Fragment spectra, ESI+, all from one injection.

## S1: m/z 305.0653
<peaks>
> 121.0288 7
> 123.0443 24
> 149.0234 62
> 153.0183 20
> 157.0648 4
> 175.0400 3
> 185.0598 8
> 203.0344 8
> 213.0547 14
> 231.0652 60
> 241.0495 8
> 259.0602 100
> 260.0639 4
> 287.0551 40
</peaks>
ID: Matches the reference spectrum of Taxifolin. Formula C15H12O7, ion [M+H]+, structure O=C1c2c(O)cc(O)cc2OC(c2ccc(O)c(O)c2)C1O. Could also be 2-(3,4-dihydroxyphenyl)-3,5,7-trihydroxy-2,3-dihydrochromen-4-one (O=C1C(O)c2c(O)cc(O)cc2OC1c1ccc(O)c(O)c1). Energy setting: 27.5.
Peak formulas, by exact mass: m/z 121.0288 C7H5O2+ (C8H8O5 lost); m/z 123.0443 C7H7O2+ (C8H6O5 lost); m/z 149.0234 C8H5O3+ (C7H8O4 lost); m/z 153.0183 C7H5O4+ (C8H8O3 lost); m/z 157.0648 C11H9O+ (C4H4O6 lost); m/z 175.0400 C10H7O3+ (C5H6O4 lost); m/z 185.0598 C12H9O2+ (C3H4O5 lost); m/z 203.0344 C11H7O4+ (C4H6O3 lost); m/z 213.0547 C13H9O3+ (C2H4O4 lost); m/z 231.0652 C13H11O4+ (C2H2O3 lost); m/z 241.0495 C14H9O4+ (CH2O2 + H2O lost); m/z 259.0602 C14H11O5+ (CH2O2 lost); m/z 287.0551 C15H11O6+ (H2O lost)

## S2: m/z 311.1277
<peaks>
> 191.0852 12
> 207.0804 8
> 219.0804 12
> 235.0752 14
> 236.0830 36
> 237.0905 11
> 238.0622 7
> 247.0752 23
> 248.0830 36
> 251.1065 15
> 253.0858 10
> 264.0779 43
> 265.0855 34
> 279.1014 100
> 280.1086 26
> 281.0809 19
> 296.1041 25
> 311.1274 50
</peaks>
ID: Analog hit: Terphenyllin | COc1cc(-c2ccc(O)cc2)c(OC)c(O)c1-c1ccc(O)cc1 | [M+H]+ | delta -27.9949 | -CO. Likely C19H18O4, observed as [M+H]+. The scaffold is a hypothesis. Energy setting: 27.5.
Peak formulas, by exact mass: m/z 191.0852 C15H11+ (C4H8O4 lost); m/z 207.0804 C15H11O+ (C4H8O3 lost); m/z 219.0804 C16H11O+ (C3H8O3 lost); m/z 235.0752 C16H11O2+ (C3H8O2 lost); m/z 236.0830 C16H12O2+•; m/z 237.0905 C16H13O2+ (C3H6O2 lost); m/z 247.0752 C17H11O2+ (C2H8O2 lost); m/z 248.0830 C17H12O2+•; m/z 251.1065 C17H15O2+ (C2H4O2 lost); m/z 264.0779 C17H12O3+•; m/z 265.0855 C17H13O3+ (C2H6O lost); m/z 279.1014 C18H15O3+ (CH4O lost); m/z 281.0809 C17H13O4+ (C2H6 lost); m/z 296.1041 C18H16O4+•; m/z 311.1274 precursor

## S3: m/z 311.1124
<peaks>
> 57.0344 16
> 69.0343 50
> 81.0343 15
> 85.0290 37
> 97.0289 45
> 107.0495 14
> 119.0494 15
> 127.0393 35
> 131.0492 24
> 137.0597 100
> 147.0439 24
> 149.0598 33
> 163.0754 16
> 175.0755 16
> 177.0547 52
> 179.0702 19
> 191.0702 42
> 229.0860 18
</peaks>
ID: Ion formula C15H19O7+; adduct and structure open. Estimated probability 0.98. Energy setting: 27.5.
Peak formulas, by exact mass: m/z 57.0344 C3H5O+; m/z 69.0343 C4H5O+; m/z 81.0343 C5H5O+; m/z 85.0290 C4H5O2+; m/z 97.0289 C5H5O2+; m/z 107.0495 C7H7O+; m/z 119.0494 C8H7O+ (C7H12O6 lost); m/z 127.0393 C6H7O3+ (C9H12O4 lost); m/z 131.0492 C9H7O+ (C6H12O6 lost); m/z 137.0597 C8H9O2+ (C7H10O5 lost); m/z 147.0439 C9H7O2+ (C6H12O5 lost); m/z 149.0598 C9H9O2+ (C6H10O5 lost); m/z 163.0754 C10H11O2+ (C5H8O5 lost); m/z 175.0755 C11H11O2+ (C4H8O5 lost); m/z 177.0547 C10H9O3+ (C5H10O4 lost); m/z 179.0702 C10H11O3+ (C5H8O4 lost); m/z 191.0702 C11H11O3+ (C4H8O4 lost); m/z 229.0860 C14H13O3+ (CH6O4 lost)

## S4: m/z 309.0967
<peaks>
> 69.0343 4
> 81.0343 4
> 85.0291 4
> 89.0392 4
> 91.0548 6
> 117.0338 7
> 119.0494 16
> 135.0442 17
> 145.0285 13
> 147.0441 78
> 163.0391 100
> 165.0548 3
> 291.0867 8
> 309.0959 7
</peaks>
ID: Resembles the [M+H]+ spectrum of 3-[3-Hydroxy-4-[3,4,5-trihydroxy-6-(hydroxymethyl)oxan-2-yl]oxyphenyl]prop-2-enoic acid (O=C(O)C=Cc1ccc(OC2OC(CO)C(O)C(O)C2O)c(O)c1, m/z 343.1024); the precursor differs by -H2O2. So [M+H]+ of C15H16O7. Most simply H2O2 fewer, position undetermined. The formula is firmer than the structure. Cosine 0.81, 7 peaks. Energy setting: 27.5.
Peak formulas, by exact mass: m/z 69.0343 C4H5O+; m/z 85.0291 C4H5O2+; m/z 89.0392 C7H5+; m/z 145.0285 C9H5O2+ (C6H12O5 lost); m/z 147.0441 C9H7O2+ (C6H10O5 lost); m/z 163.0391 C9H7O3+ (C6H10O4 lost); m/z 309.0959 precursor

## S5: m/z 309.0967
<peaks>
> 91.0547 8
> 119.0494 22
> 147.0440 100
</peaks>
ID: Ion formula C15H17O7+; adduct and structure open. Likely class: Cinnamic acids and derivatives. Estimated probability 1.00. Energy setting: 27.5.
Peak formulas, by exact mass: m/z 91.0547 C7H7+; m/z 119.0494 C8H7O+ (C7H10O6 lost); m/z 147.0440 C9H7O2+ (C6H10O5 lost)

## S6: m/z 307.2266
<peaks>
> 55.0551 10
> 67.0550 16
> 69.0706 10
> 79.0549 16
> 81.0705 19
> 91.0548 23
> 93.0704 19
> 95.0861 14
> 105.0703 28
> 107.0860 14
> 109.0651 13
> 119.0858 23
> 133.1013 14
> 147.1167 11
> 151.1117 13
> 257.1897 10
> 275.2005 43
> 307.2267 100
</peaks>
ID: Ion formula C19H31O3+; adduct and structure open. Estimated probability 1.00. Energy setting: 27.5.
Peak formulas, by exact mass: m/z 55.0551 C4H7+; m/z 67.0550 C5H7+; m/z 69.0706 C5H9+; m/z 79.0549 C6H7+; m/z 81.0705 C6H9+; m/z 91.0548 C7H7+; m/z 93.0704 C7H9+; m/z 95.0861 C7H11+; m/z 105.0703 C8H9+; m/z 107.0860 C8H11+; m/z 109.0651 C7H9O+ (C12H22O2 lost); m/z 119.0858 C9H11+ (C10H20O3 lost); m/z 133.1013 C10H13+ (C9H18O3 lost); m/z 147.1167 C11H15+ (C8H16O3 lost); m/z 151.1117 C10H15O+ (C9H16O2 lost); m/z 257.1897 C18H25O+ (CH6O2 lost); m/z 275.2005 C18H27O2+ (CH4O lost); m/z 307.2267 precursor
Ranked candidates for C19H30O3 [M+H]+: CCC=CCC1C(=O)C=CC1CCCCCCCC(=O)OC: 0.10; other: 0.90

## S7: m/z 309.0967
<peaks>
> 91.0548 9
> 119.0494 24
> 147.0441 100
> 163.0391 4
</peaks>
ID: Ion formula C15H17O7+; adduct and structure open. Likely class: Cinnamic acids and derivatives. Estimated probability 1.00. Energy setting: 27.5.
Peak formulas, by exact mass: m/z 91.0548 C7H7+; m/z 119.0494 C8H7O+ (C7H10O6 lost); m/z 147.0441 C9H7O2+ (C6H10O5 lost)

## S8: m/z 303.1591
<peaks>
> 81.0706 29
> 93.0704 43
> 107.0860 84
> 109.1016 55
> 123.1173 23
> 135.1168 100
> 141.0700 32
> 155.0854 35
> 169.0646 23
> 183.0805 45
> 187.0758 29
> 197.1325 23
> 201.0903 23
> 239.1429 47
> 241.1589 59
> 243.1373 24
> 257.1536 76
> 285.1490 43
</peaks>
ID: Ion formula C18H23O4+; adduct and structure open. Estimated probability 0.97. Energy setting: 27.5.
Peak formulas, by exact mass: m/z 81.0706 C6H9+; m/z 93.0704 C7H9+; m/z 107.0860 C8H11+ (C10H12O4 lost); m/z 109.1016 C8H13+ (C10H10O4 lost); m/z 123.1173 C9H15+ (C9H8O4 lost); m/z 135.1168 C10H15+ (C8H8O4 lost); m/z 141.0700 C11H9+ (C7H14O4 lost); m/z 155.0854 C12H11+ (C6H12O4 lost); m/z 169.0646 C12H9O+ (C6H14O3 lost); m/z 183.0805 C13H11O+ (C5H12O3 lost); m/z 187.0758 C12H11O2+ (C6H12O2 lost); m/z 197.1325 C15H17+ (C3H6O4 lost); m/z 201.0903 C13H13O2+ (C5H10O2 lost); m/z 239.1429 C17H19O+ (CH2O2 + H2O lost); m/z 241.1589 C17H21O+ (CH2O3 lost); m/z 243.1373 C16H19O2+ (C2H4O2 lost); m/z 257.1536 C17H21O2+ (CH2O2 lost); m/z 285.1490 C18H21O3+ (H2O lost)

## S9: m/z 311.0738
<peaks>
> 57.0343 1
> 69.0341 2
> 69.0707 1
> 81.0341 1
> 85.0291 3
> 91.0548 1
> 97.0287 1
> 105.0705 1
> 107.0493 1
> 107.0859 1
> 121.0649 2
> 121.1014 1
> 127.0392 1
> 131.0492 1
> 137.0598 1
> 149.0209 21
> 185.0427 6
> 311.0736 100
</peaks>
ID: C12H16NaO8+; most likely C12H16O8 as [M+Na]+. No structure assigned. Estimated probability 0.99. Energy setting: 27.5.
Peak formulas, by exact mass: m/z 57.0343 C3H5O+; m/z 69.0341 C4H5O+; m/z 69.0707 C5H9+; m/z 81.0341 C5H5O+; m/z 85.0291 C4H5O2+; m/z 91.0548 C7H7+; m/z 97.0287 C5H5O2+; m/z 105.0705 C8H9+; m/z 107.0493 C7H7O+; m/z 107.0859 C8H11+; m/z 121.0649 C8H9O+ (C4H7NaO7 lost); m/z 121.1014 C9H13+ (C3H3NaO8 lost); m/z 127.0392 C6H7O3+ (C6H9NaO5 lost); m/z 131.0492 C9H7O+ (C3H9NaO7 lost); m/z 137.0598 C8H9O2+ (C4H7NaO6 lost); m/z 149.0209 C6H6NaO3+ (C6H10O5 lost); m/z 185.0427 C6H10NaO5+ (C6H6O3 lost); m/z 311.0736 precursor

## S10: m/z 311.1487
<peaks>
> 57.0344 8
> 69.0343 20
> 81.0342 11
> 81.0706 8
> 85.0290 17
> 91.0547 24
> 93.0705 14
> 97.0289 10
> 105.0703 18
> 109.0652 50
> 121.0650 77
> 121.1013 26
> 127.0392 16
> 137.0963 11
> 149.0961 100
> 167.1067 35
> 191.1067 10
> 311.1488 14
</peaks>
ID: Ion formula C16H23O6+; adduct and structure open. Estimated probability 1.00. Energy setting: 27.5.
Peak formulas, by exact mass: m/z 57.0344 C3H5O+; m/z 69.0343 C4H5O+; m/z 81.0342 C5H5O+; m/z 81.0706 C6H9+; m/z 85.0290 C4H5O2+; m/z 91.0547 C7H7+; m/z 93.0705 C7H9+; m/z 97.0289 C5H5O2+; m/z 105.0703 C8H9+; m/z 109.0652 C7H9O+; m/z 121.0650 C8H9O+ (C8H14O5 lost); m/z 121.1013 C9H13+ (C7H10O6 lost); m/z 127.0392 C6H7O3+ (C10H16O3 lost); m/z 137.0963 C9H13O+ (C7H10O5 lost); m/z 149.0961 C10H13O+ (C6H10O5 lost); m/z 167.1067 C10H15O2+ (C6H8O4 lost); m/z 191.1067 C12H15O2+ (C4H8O4 lost); m/z 311.1488 precursor

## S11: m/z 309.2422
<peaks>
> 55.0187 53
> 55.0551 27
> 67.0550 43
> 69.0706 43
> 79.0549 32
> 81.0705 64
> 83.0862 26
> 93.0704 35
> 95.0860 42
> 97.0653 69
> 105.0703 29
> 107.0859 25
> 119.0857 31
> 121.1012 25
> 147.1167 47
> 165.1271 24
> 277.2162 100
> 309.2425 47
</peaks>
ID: Ion formula C19H33O3+; adduct and structure open. Likely class: Fatty Acyls. Estimated probability 1.00. Energy setting: 27.5.
Peak formulas, by exact mass: m/z 55.0187 C3H3O+; m/z 55.0551 C4H7+; m/z 67.0550 C5H7+; m/z 69.0706 C5H9+; m/z 79.0549 C6H7+; m/z 81.0705 C6H9+; m/z 83.0862 C6H11+; m/z 93.0704 C7H9+; m/z 95.0860 C7H11+; m/z 97.0653 C6H9O+; m/z 105.0703 C8H9+; m/z 107.0859 C8H11+; m/z 119.0857 C9H11+ (C10H22O3 lost); m/z 121.1012 C9H13+ (C10H20O3 lost); m/z 147.1167 C11H15+ (C8H18O3 lost); m/z 165.1271 C11H17O+ (C8H16O2 lost); m/z 277.2162 C18H29O2+ (CH4O lost); m/z 309.2425 precursor

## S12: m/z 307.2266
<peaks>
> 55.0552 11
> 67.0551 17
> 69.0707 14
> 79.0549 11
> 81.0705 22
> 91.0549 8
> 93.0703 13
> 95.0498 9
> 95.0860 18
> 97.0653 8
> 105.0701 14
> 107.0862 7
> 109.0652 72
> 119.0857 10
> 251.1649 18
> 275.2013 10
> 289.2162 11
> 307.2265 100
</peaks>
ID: Ion formula C19H31O3+; adduct and structure open. Estimated probability 1.00. Energy setting: 27.5.
Peak formulas, by exact mass: m/z 55.0552 C4H7+; m/z 67.0551 C5H7+; m/z 69.0707 C5H9+; m/z 79.0549 C6H7+; m/z 81.0705 C6H9+; m/z 91.0549 C7H7+; m/z 93.0703 C7H9+; m/z 95.0498 C6H7O+; m/z 95.0860 C7H11+; m/z 97.0653 C6H9O+; m/z 105.0701 C8H9+; m/z 107.0862 C8H11+; m/z 109.0652 C7H9O+ (C12H22O2 lost); m/z 119.0857 C9H11+ (C10H20O3 lost); m/z 251.1649 C15H23O3+ (C4H8 lost); m/z 275.2013 C18H27O2+ (CH4O lost); m/z 289.2162 C19H29O2+ (H2O lost); m/z 307.2265 precursor

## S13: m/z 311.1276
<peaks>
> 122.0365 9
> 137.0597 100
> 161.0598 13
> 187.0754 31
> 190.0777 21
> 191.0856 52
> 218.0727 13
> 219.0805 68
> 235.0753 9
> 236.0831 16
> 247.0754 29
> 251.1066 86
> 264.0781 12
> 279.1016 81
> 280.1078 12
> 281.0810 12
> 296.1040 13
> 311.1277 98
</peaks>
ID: Ion formula C19H19O4+; adduct and structure open. Estimated probability 1.00. Energy setting: 27.5.
Peak formulas, by exact mass: m/z 137.0597 C8H9O2+ (C11H10O2 lost); m/z 161.0598 C10H9O2+ (C9H10O2 lost); m/z 187.0754 C12H11O2+ (C7H8O2 lost); m/z 190.0777 C15H10+•; m/z 191.0856 C15H11+ (C4H8O4 lost); m/z 218.0727 C16H10O+•; m/z 219.0805 C16H11O+ (C3H8O3 lost); m/z 235.0753 C16H11O2+ (C3H8O2 lost); m/z 236.0831 C16H12O2+•; m/z 247.0754 C17H11O2+ (C2H8O2 lost); m/z 251.1066 C17H15O2+ (C2H4O2 lost); m/z 264.0781 C17H12O3+•; m/z 279.1016 C18H15O3+ (CH4O lost); m/z 281.0810 C17H13O4+ (C2H6 lost); m/z 296.1040 C18H16O4+•; m/z 311.1277 precursor

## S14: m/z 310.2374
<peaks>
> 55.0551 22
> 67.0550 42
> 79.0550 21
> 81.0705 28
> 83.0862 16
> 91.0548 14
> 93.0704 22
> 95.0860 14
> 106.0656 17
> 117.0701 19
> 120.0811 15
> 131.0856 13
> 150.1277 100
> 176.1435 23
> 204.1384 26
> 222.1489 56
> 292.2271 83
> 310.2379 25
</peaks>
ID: C18H32NO3+; most likely C18H31NO3 as [M+H]+. No structure assigned. Estimated probability 0.83. Energy setting: 27.5.
Peak formulas, by exact mass: m/z 55.0551 C4H7+; m/z 67.0550 C5H7+; m/z 79.0550 C6H7+; m/z 81.0705 C6H9+; m/z 83.0862 C6H11+; m/z 91.0548 C7H7+; m/z 93.0704 C7H9+; m/z 95.0860 C7H11+; m/z 106.0656 C7H8N+; m/z 117.0701 C9H9+ (C9H23NO3 lost); m/z 120.0811 C8H10N+ (C10H22O3 lost); m/z 131.0856 C10H11+ (C8H21NO3 lost); m/z 150.1277 C10H16N+ (C8H16O3 lost); m/z 176.1435 C12H18N+ (C6H14O3 lost); m/z 222.1489 C13H20NO2+ (C5H12O lost); m/z 292.2271 C18H30NO2+ (H2O lost); m/z 310.2379 precursor
Ranked candidates for C18H31NO3 [M+H]+: 8-(3-hydroxyimino-2-pentylcyclopenten-1-yl)octanoic acid, CCCCCC1=C(CCCCCCCC(=O)O)CCC1=NO: 0.31; other: 0.69

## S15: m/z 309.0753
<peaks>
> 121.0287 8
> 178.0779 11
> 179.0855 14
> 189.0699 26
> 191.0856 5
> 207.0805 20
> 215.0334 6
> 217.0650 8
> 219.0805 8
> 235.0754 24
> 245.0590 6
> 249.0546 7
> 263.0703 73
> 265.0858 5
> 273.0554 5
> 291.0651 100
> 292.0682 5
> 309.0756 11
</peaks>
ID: C18H13O5+; most likely C18H12O5 as [M+H]+. No structure assigned. Estimated probability 0.96. Energy setting: 27.5.
Peak formulas, by exact mass: m/z 121.0287 C7H5O2+ (C11H8O3 lost); m/z 178.0779 C14H10+•; m/z 179.0855 C14H11+ (C4H2O5 lost); m/z 189.0699 C15H9+ (C3H4O5 lost); m/z 191.0856 C15H11+ (C3H2O5 lost); m/z 207.0805 C15H11O+ (C3H2O4 lost); m/z 215.0334 C12H7O4+ (C6H6O lost); m/z 217.0650 C16H9O+ (C2H4O4 lost); m/z 219.0805 C16H11O+ (C2H2O4 lost); m/z 235.0754 C16H11O2+ (C2H2O3 lost); m/z 249.0546 C16H9O3+ (C2H4O2 lost); m/z 263.0703 C17H11O3+ (CH2O2 lost); m/z 265.0858 C17H13O3+ (CO2 lost); m/z 291.0651 C18H11O4+ (H2O lost); m/z 309.0756 precursor

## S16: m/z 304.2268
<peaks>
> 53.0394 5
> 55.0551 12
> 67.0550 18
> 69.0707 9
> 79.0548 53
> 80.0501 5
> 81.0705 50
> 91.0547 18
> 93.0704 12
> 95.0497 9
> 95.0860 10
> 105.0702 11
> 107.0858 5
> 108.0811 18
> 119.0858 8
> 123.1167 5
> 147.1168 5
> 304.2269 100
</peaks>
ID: Ion formula C19H30NO2+; adduct and structure open. Estimated probability 0.99. Energy setting: 27.5.
Peak formulas, by exact mass: m/z 53.0394 C4H5+; m/z 55.0551 C4H7+; m/z 67.0550 C5H7+; m/z 69.0707 C5H9+; m/z 79.0548 C6H7+; m/z 80.0501 C5H6N+; m/z 81.0705 C6H9+; m/z 91.0547 C7H7+; m/z 93.0704 C7H9+; m/z 95.0497 C6H7O+; m/z 95.0860 C7H11+; m/z 105.0702 C8H9+ (C11H21NO2 lost); m/z 107.0858 C8H11+ (C11H19NO2 lost); m/z 108.0811 C7H10N+ (C12H20O2 lost); m/z 119.0858 C9H11+ (C10H19NO2 lost); m/z 123.1167 C9H15+ (C10H15NO2 lost); m/z 147.1168 C11H15+ (C8H15NO2 lost); m/z 304.2269 precursor

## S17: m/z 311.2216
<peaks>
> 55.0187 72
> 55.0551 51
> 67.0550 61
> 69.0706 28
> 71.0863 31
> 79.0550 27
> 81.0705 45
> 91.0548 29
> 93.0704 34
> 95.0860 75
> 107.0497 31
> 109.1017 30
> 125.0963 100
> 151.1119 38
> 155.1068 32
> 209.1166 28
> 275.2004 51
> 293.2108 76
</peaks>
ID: Ion formula C18H31O4+; adduct and structure open. Estimated probability 1.00. Energy setting: 27.5.
Peak formulas, by exact mass: m/z 55.0187 C3H3O+; m/z 55.0551 C4H7+; m/z 67.0550 C5H7+; m/z 69.0706 C5H9+; m/z 71.0863 C5H11+; m/z 79.0550 C6H7+; m/z 81.0705 C6H9+; m/z 91.0548 C7H7+; m/z 93.0704 C7H9+; m/z 95.0860 C7H11+; m/z 107.0497 C7H7O+; m/z 109.1017 C8H13+; m/z 125.0963 C8H13O+ (C10H18O3 lost); m/z 151.1119 C10H15O+ (C8H16O3 lost); m/z 155.1068 C9H15O2+ (C9H16O2 lost); m/z 209.1166 C12H17O3+ (C6H14O lost); m/z 275.2004 C18H27O2+ (2 H2O lost); m/z 293.2108 C18H29O3+ (H2O lost)

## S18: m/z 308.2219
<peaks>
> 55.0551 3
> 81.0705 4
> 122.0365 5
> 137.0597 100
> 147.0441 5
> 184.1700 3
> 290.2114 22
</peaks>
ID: Level 3: C18H29NO3 | [M+H]+ | Dihydrocapsaicin or isomer | COc1cc(CNC(=O)CCCCCCC(C)C)ccc1O The isomer n-vanillyldecanamide (CCCCCCCCCC(=O)NCc1ccc(O)c(OC)c1) fits about as well. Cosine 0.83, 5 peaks. Energy setting: 27.5.
Peak formulas, by exact mass: m/z 81.0705 C6H9+; m/z 137.0597 C8H9O2+ (C10H21NO lost); m/z 184.1700 C11H22NO+ (C7H8O2 lost)

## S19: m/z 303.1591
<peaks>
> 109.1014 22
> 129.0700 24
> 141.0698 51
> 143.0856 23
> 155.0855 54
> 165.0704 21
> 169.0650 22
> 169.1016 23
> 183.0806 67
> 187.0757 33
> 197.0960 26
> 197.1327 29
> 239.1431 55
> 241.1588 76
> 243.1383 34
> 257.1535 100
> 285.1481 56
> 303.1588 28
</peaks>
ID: Ion formula C18H23O4+; adduct and structure open. Estimated probability 0.99. Energy setting: 27.5.
Peak formulas, by exact mass: m/z 109.1014 C8H13+ (C10H10O4 lost); m/z 129.0700 C10H9+ (C8H14O4 lost); m/z 141.0698 C11H9+ (C7H14O4 lost); m/z 143.0856 C11H11+ (C7H12O4 lost); m/z 155.0855 C12H11+ (C6H12O4 lost); m/z 165.0704 C13H9+ (C5H14O4 lost); m/z 169.0650 C12H9O+ (C6H14O3 lost); m/z 169.1016 C13H13+ (C5H10O4 lost); m/z 183.0806 C13H11O+ (C5H12O3 lost); m/z 187.0757 C12H11O2+ (C6H12O2 lost); m/z 197.0960 C14H13O+ (C4H10O3 lost); m/z 197.1327 C15H17+ (C3H6O4 lost); m/z 239.1431 C17H19O+ (CH2O2 + H2O lost); m/z 241.1588 C17H21O+ (CH2O3 lost); m/z 243.1383 C16H19O2+ (C2H4O2 lost); m/z 257.1535 C17H21O2+ (CH2O2 lost); m/z 285.1481 C18H21O3+ (H2O lost); m/z 303.1588 precursor

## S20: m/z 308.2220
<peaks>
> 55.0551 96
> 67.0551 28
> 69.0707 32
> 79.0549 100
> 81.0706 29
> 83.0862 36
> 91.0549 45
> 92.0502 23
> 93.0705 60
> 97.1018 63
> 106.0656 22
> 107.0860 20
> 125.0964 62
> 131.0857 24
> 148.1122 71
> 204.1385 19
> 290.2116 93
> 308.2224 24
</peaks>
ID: Ion formula C18H30NO3+; adduct and structure open. Estimated probability 1.00. Energy setting: 27.5.
Peak formulas, by exact mass: m/z 55.0551 C4H7+; m/z 67.0551 C5H7+; m/z 69.0707 C5H9+; m/z 79.0549 C6H7+; m/z 81.0706 C6H9+; m/z 83.0862 C6H11+; m/z 91.0549 C7H7+; m/z 92.0502 C6H6N+; m/z 93.0705 C7H9+; m/z 97.1018 C7H13+; m/z 106.0656 C7H8N+; m/z 107.0860 C8H11+; m/z 125.0964 C8H13O+ (C10H17NO2 lost); m/z 131.0857 C10H11+ (C8H19NO3 lost); m/z 148.1122 C10H14N+ (C8H16O3 lost); m/z 204.1385 C13H18NO+ (C5H12O2 lost); m/z 290.2116 C18H28NO2+ (H2O lost); m/z 308.2224 precursor

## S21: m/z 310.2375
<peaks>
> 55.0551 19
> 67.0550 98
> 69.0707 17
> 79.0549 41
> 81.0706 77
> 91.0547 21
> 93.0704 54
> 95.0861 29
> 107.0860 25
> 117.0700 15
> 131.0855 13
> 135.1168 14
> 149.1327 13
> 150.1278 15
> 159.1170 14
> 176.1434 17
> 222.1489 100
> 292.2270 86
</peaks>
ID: Ion formula C18H32NO3+; adduct and structure open. Estimated probability 0.99. Energy setting: 27.5.
Peak formulas, by exact mass: m/z 55.0551 C4H7+; m/z 67.0550 C5H7+; m/z 69.0707 C5H9+; m/z 79.0549 C6H7+; m/z 81.0706 C6H9+; m/z 91.0547 C7H7+; m/z 93.0704 C7H9+; m/z 95.0861 C7H11+; m/z 107.0860 C8H11+; m/z 117.0700 C9H9+ (C9H23NO3 lost); m/z 131.0855 C10H11+ (C8H21NO3 lost); m/z 135.1168 C10H15+ (C8H17NO3 lost); m/z 149.1327 C11H17+ (C7H15NO3 lost); m/z 150.1278 C10H16N+ (C8H16O3 lost); m/z 159.1170 C12H15+ (C6H17NO3 lost); m/z 176.1434 C12H18N+ (C6H14O3 lost); m/z 222.1489 C13H20NO2+ (C5H12O lost); m/z 292.2270 C18H30NO2+ (H2O lost)

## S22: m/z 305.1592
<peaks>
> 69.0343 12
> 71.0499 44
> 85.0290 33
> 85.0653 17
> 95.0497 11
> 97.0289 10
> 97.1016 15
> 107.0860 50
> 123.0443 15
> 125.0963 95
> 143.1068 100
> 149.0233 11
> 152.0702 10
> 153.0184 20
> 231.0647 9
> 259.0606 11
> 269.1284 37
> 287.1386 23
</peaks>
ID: Ion formula C14H25O7+; adduct and structure open. Estimated probability 1.00. Energy setting: 27.5.
Peak formulas, by exact mass: m/z 69.0343 C4H5O+; m/z 71.0499 C4H7O+; m/z 85.0290 C4H5O2+; m/z 85.0653 C5H9O+; m/z 95.0497 C6H7O+; m/z 97.0289 C5H5O2+; m/z 97.1016 C7H13+; m/z 107.0860 C8H11+ (C6H14O7 lost); m/z 123.0443 C7H7O2+ (C7H18O5 lost); m/z 125.0963 C8H13O+ (C6H12O6 lost); m/z 143.1068 C8H15O2+ (C6H10O5 lost); m/z 149.0233 C8H5O3+ (C6H20O4 lost); m/z 153.0184 C7H5O4+ (C7H20O3 lost)

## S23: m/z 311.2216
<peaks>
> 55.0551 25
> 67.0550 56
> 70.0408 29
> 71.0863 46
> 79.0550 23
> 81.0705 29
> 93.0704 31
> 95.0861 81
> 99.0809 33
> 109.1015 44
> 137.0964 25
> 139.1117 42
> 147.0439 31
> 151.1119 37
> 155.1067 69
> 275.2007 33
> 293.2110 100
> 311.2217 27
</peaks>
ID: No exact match. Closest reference: FA 18:3;O ([M+H]+ 295.2268), shifted by +15.9949 (+O). That gives C18H30O4 ([M+H]+). The formula is firmer than the structure. Energy setting: 27.5.
Peak formulas, by exact mass: m/z 55.0551 C4H7+; m/z 67.0550 C5H7+; m/z 71.0863 C5H11+; m/z 79.0550 C6H7+; m/z 81.0705 C6H9+; m/z 93.0704 C7H9+; m/z 95.0861 C7H11+; m/z 99.0809 C6H11O+; m/z 109.1015 C8H13+; m/z 137.0964 C9H13O+ (C9H18O3 lost); m/z 139.1117 C9H15O+ (C9H16O3 lost); m/z 151.1119 C10H15O+ (C8H16O3 lost); m/z 293.2110 C18H29O3+ (H2O lost); m/z 311.2217 precursor

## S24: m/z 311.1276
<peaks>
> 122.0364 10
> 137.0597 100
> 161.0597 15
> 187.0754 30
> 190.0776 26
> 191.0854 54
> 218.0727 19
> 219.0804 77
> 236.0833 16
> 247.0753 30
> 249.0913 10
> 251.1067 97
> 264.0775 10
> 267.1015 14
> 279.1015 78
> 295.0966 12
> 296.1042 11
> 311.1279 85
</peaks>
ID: Ion formula C19H19O4+; adduct and structure open. Estimated probability 1.00. Energy setting: 27.5.
Peak formulas, by exact mass: m/z 122.0364 C7H6O2+•; m/z 137.0597 C8H9O2+ (C11H10O2 lost); m/z 161.0597 C10H9O2+ (C9H10O2 lost); m/z 187.0754 C12H11O2+ (C7H8O2 lost); m/z 190.0776 C15H10+•; m/z 191.0854 C15H11+ (C4H8O4 lost); m/z 218.0727 C16H10O+•; m/z 219.0804 C16H11O+ (C3H8O3 lost); m/z 236.0833 C16H12O2+•; m/z 247.0753 C17H11O2+ (C2H8O2 lost); m/z 249.0913 C17H13O2+ (C2H6O2 lost); m/z 251.1067 C17H15O2+ (C2H4O2 lost); m/z 264.0775 C17H12O3+•; m/z 267.1015 C17H15O3+ (C2H4O lost); m/z 279.1015 C18H15O3+ (CH4O lost); m/z 295.0966 C18H15O4+ (CH4 lost); m/z 296.1042 C18H16O4+•; m/z 311.1279 precursor

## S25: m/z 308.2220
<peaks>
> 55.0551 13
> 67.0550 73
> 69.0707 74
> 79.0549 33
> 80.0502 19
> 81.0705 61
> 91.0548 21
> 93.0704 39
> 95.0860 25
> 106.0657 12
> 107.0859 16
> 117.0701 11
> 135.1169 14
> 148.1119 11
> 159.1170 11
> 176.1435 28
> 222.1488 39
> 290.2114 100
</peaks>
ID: Ion formula C18H30NO3+; adduct and structure open. Estimated probability 1.00. Energy setting: 27.5.
Peak formulas, by exact mass: m/z 55.0551 C4H7+; m/z 67.0550 C5H7+; m/z 69.0707 C5H9+; m/z 79.0549 C6H7+; m/z 80.0502 C5H6N+; m/z 81.0705 C6H9+; m/z 91.0548 C7H7+; m/z 93.0704 C7H9+; m/z 95.0860 C7H11+; m/z 106.0657 C7H8N+; m/z 107.0859 C8H11+; m/z 117.0701 C9H9+ (C9H21NO3 lost); m/z 135.1169 C10H15+ (C8H15NO3 lost); m/z 148.1119 C10H14N+ (C8H16O3 lost); m/z 159.1170 C12H15+ (C6H15NO3 lost); m/z 176.1435 C12H18N+ (C6H12O3 lost); m/z 222.1488 C13H20NO2+ (C5H10O lost); m/z 290.2114 C18H28NO2+ (H2O lost)

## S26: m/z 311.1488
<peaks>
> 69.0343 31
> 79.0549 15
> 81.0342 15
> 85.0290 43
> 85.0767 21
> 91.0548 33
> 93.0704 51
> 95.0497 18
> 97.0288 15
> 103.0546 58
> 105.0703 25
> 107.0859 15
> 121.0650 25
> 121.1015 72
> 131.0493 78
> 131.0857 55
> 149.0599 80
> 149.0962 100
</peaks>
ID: Ion formula C16H23O6+; adduct and structure open. Estimated probability 1.00. Energy setting: 27.5.
Peak formulas, by exact mass: m/z 69.0343 C4H5O+; m/z 79.0549 C6H7+; m/z 81.0342 C5H5O+; m/z 85.0290 C4H5O2+; m/z 91.0548 C7H7+; m/z 93.0704 C7H9+; m/z 95.0497 C6H7O+; m/z 97.0288 C5H5O2+; m/z 103.0546 C8H7+; m/z 105.0703 C8H9+; m/z 107.0859 C8H11+; m/z 121.0650 C8H9O+ (C8H14O5 lost); m/z 121.1015 C9H13+ (C7H10O6 lost); m/z 131.0493 C9H7O+ (C7H16O5 lost); m/z 131.0857 C10H11+ (C6H12O6 lost); m/z 149.0599 C9H9O2+ (C7H14O4 lost); m/z 149.0962 C10H13O+ (C6H10O5 lost)

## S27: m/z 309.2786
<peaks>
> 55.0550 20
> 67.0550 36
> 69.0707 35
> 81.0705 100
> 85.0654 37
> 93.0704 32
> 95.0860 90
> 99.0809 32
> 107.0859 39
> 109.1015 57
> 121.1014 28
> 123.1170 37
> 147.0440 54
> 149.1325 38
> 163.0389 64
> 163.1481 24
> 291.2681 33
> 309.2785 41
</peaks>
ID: Ion formula C20H37O2+; adduct and structure open. Likely class: Fatty Acyls. Estimated probability 1.00. Energy setting: 27.5.
Peak formulas, by exact mass: m/z 55.0550 C4H7+; m/z 67.0550 C5H7+; m/z 69.0707 C5H9+; m/z 81.0705 C6H9+; m/z 85.0654 C5H9O+; m/z 93.0704 C7H9+; m/z 95.0860 C7H11+; m/z 99.0809 C6H11O+; m/z 107.0859 C8H11+; m/z 109.1015 C8H13+; m/z 121.1014 C9H13+ (C11H24O2 lost); m/z 123.1170 C9H15+ (C11H22O2 lost); m/z 149.1325 C11H17+ (C9H20O2 lost); m/z 163.1481 C12H19+ (C8H18O2 lost); m/z 291.2681 C20H35O+ (H2O lost); m/z 309.2785 precursor

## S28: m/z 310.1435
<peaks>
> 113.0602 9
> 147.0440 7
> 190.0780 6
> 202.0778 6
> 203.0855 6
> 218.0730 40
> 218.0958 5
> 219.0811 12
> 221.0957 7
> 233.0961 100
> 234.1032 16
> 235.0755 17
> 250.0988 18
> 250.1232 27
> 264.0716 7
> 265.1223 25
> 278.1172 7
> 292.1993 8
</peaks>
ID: Ion formula C19H20NO3+; adduct and structure open. Estimated probability 1.00. Energy setting: 27.5.
Peak formulas, by exact mass: m/z 113.0602 C6H9O2+ (C13H11NO lost); m/z 147.0440 C9H7O2+ (C10H13NO lost); m/z 203.0855 C16H11+ (C3H9NO3 lost); m/z 218.0730 C16H10O+•; m/z 218.0958 C16H12N+ (C3H8O3 lost); m/z 219.0811 C16H11O+ (C3H9NO2 lost); m/z 221.0957 C16H13O+ (C3H7NO2 lost); m/z 233.0961 C17H13O+ (C2H7NO2 lost); m/z 235.0755 C16H11O2+ (C3H9NO lost); m/z 250.0988 C17H14O2+•; m/z 250.1232 C17H16NO+ (C2H4O2 lost); m/z 265.1223 C18H17O2+ (CH3NO lost); m/z 278.1172 C18H16NO2+ (CH4O lost)

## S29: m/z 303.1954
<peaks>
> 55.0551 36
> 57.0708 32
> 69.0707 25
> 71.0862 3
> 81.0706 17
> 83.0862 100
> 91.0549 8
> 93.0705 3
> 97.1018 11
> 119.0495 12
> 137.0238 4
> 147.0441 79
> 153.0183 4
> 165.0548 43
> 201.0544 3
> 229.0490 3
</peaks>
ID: C19H27O3+; most likely C19H26O3 as [M+H]+. No structure assigned. Estimated probability 0.99. Energy setting: 27.5.
Peak formulas, by exact mass: m/z 55.0551 C4H7+; m/z 57.0708 C4H9+; m/z 69.0707 C5H9+; m/z 81.0706 C6H9+; m/z 83.0862 C6H11+; m/z 91.0549 C7H7+; m/z 97.1018 C7H13+; m/z 119.0495 C8H7O+ (C11H20O2 lost); m/z 147.0441 C9H7O2+ (C10H20O lost); m/z 165.0548 C9H9O3+ (C10H18 lost)
Ranked candidates for C19H26O3 [M+H]+: CC1CCC(C(C)C)C(OC(=O)C=Cc2ccc(O)cc2)C1 (in silico): 0.08; 3,7-dimethyloct-6-enyl 3-(2-hydroxyphenyl)prop-2-enoate, CC(C)=CCCC(C)CCOC(=O)C=Cc1ccccc1O: 0.06; other: 0.86

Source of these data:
Study organism: Michelia maudiae
Mass spectrometer: Q Exactive
Dataset: Reference metabolome of Michelia maudiae, several tissues, redundant spectra removed
